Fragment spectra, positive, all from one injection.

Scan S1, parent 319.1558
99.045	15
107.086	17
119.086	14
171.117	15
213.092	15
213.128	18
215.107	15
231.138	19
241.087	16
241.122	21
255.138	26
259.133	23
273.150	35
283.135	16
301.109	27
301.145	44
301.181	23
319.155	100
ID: Composition C18H23O5+; not identified further. (p = 1.00). Eluted at 4.0 min.
Peaks: m/z 319.155 precursor; m/z 301.145 C18H21O4+ loss of H2O; m/z 283.135 C18H19O3+ loss of 2 H2O; m/z 273.150 C17H21O3+ loss of CH2O2; m/z 255.138 C17H19O2+ loss of CH2O2 + H2O; m/z 241.122 C16H17O2+ loss of C2H6O3; m/z 241.087 C15H13O3+ loss of C3H10O2; m/z 231.138 C15H19O2+ loss of C3H4O3; m/z 215.107 C14H15O2+ loss of C4H8O3; m/z 213.128 C15H17O+ loss of C3H6O4; m/z 213.092 C14H13O2+ loss of C4H10O3; m/z 171.117 C13H15+ loss of C5H8O5; m/z 119.086 C9H11+; m/z 107.086 C8H11+; m/z 99.045 C5H7O2+

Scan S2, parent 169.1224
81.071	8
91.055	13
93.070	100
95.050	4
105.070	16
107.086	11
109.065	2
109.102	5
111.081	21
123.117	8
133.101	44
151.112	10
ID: Likely formula C10H16O2 ([M+H]+, ion C10H17O2+). (p = 0.85). Eluted at 4.0 min.
Peaks: m/z 151.112 C10H15O+ loss of H2O; m/z 133.101 C10H13+ loss of 2 H2O; m/z 123.117 C9H15+ loss of CH2O2; m/z 111.081 C7H11O+ loss of C3H6O; m/z 109.102 C8H13+ loss of C2H4O2; m/z 107.086 C8H11+ loss of C2H6O2; m/z 105.070 C8H9+ loss of C2H8O2; m/z 93.070 C7H9+ loss of C3H8O2; m/z 91.055 C7H7+ loss of C3H10O2; m/z 81.071 C6H9+ loss of C4H8O2

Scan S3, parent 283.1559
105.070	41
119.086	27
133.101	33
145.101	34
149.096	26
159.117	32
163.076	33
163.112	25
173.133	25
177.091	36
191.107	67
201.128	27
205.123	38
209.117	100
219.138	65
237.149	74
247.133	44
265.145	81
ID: Likely formula C15H22O5 ([M+H]+, ion C15H23O5+). (p = 0.94). Eluted at 4.0 min.
Candidates for C15H22O5 [M+H]+, with the chance of each: artemisinin, CC1CCC2C(C)C(=O)OC3OC4(C)CCC1C32OO4: 0.09; CCC1C(=O)OC2OC3(C)CCC4CCCC1C42OO3: 0.03; other: 0.88
Peaks: m/z 265.145 C15H21O4+ loss of H2O; m/z 247.133 C15H19O3+ loss of 2 H2O; m/z 237.149 C14H21O3+ loss of CH2O2; m/z 219.138 C14H19O2+ loss of CH2O2 + H2O; m/z 209.117 C12H17O3+ loss of C3H6O2; m/z 205.123 C13H17O2+ loss of C2H6O3; m/z 201.128 C14H17O+ loss of CH6O4; m/z 191.107 C12H15O2+ loss of C3H8O3; m/z 177.091 C11H13O2+ loss of C4H10O3; m/z 173.133 C13H17+ loss of C2H6O5; m/z 163.112 C11H15O+ loss of C4H8O4; m/z 163.076 C10H11O2+ loss of C5H12O3; m/z 159.117 C12H15+ loss of C3H8O5; m/z 149.096 C10H13O+ loss of C5H10O4; m/z 145.101 C11H13+ loss of C4H10O5; m/z 133.101 C10H13+ loss of C5H10O5; m/z 119.086 C9H11+ loss of C6H12O5; m/z 105.070 C8H9+ loss of C7H14O5

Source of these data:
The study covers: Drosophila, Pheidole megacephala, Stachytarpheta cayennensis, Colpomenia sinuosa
MS platform: Q Exactive
Preparation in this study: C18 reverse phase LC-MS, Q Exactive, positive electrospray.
Sample metadata: method: C18 reverse phase, positive mode, Q Exactive; extract: methanol (100%); material: seawater dissolved organic matter; latitude and longitude as deposited: 21.62 N, 158.01 W
Title: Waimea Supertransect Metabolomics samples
